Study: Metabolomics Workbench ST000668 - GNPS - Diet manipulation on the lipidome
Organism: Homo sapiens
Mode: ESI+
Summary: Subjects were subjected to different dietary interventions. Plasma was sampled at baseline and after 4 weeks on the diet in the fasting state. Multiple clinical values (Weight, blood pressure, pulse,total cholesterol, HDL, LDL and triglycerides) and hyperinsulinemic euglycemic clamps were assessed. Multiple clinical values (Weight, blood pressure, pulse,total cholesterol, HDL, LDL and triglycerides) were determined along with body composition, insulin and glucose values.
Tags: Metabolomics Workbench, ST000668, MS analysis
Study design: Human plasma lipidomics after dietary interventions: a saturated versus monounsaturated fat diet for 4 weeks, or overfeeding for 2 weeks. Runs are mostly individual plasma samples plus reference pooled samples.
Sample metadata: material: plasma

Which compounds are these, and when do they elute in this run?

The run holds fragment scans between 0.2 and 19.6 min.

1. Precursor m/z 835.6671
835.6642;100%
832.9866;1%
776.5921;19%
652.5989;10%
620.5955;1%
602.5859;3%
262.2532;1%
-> [M+Na]+ of SM 42:2;O2, C47H93N2O6P. RT 491 s.
Peak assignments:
- 262.2532 C18H32N+
- 776.5921 C44H84NNaO6P+ (loss of C3H9N)
- 835.6642 C47H93N2NaO6P+ (precursor)

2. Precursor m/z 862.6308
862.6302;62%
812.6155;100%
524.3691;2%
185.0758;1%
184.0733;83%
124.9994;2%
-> Lipid: PC 42:6 (C50H88NO8P, [M+H]+). RT 443 s.
Peak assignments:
- 184.0733 C5H15NO4P+
- 812.6155 C46H87NO8P+ (loss of C4H2)
- 862.6302 C50H89NO8P+ (precursor)

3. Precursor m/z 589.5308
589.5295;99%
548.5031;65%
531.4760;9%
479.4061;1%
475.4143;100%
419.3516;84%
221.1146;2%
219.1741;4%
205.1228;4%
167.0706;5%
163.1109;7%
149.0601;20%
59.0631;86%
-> The ion is C37H69N2O3+. Another ion of the same compound would help confirm this. RT 494 s.
Peak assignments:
- 149.0601 C9H9O2+
- 163.1109 C11H15O+
- 167.0706 C9H11O3+
- 419.3516 C27H47O3+
- 475.4143 C31H55O3+
- 531.4760 C35H63O3+ (loss of C2H6N2)
- 548.5031 C35H66NO3+ (loss of C2H3N)
- 589.5295 C37H69N2O3+ (precursor)

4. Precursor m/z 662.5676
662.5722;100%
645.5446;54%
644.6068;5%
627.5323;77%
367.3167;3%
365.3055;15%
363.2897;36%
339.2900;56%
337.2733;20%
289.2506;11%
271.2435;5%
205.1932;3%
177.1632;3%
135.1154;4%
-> C41H76NO5+; most likely C41H72O5 as [M+NH4]+. No structure assigned. RT 475 s.
Peak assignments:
- 177.1632 C13H21+
- 271.2435 C20H31+
- 337.2733 C21H37O3+
- 339.2900 C21H39O3+
- 363.2897 C23H39O3+
- 365.3055 C23H41O3+
- 627.5323 C41H71O4+ (loss of H2O + NH3)
- 645.5446 C41H73O5+ (loss of NH3)
- 662.5722 C41H76NO5+ (precursor)

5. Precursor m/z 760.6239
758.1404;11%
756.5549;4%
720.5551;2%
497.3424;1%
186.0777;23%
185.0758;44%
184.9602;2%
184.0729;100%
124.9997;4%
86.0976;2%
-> Level 3: PC O-35:1 | C43H86NO7P | [M+H]+. RT 384 s.
Peak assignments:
- 124.9997 C2H6O4P+
- 184.0729 C5H15NO4P+

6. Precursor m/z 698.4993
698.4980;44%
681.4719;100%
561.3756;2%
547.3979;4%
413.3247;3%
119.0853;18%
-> Ion formula probably C42H68NO7+. RT 371 s.
Peak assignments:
- 119.0853 C9H11+
- 547.3979 C33H55O6+
- 681.4719 C42H65O7+ (loss of NH3)
- 698.4980 C42H68NO7+ (precursor)
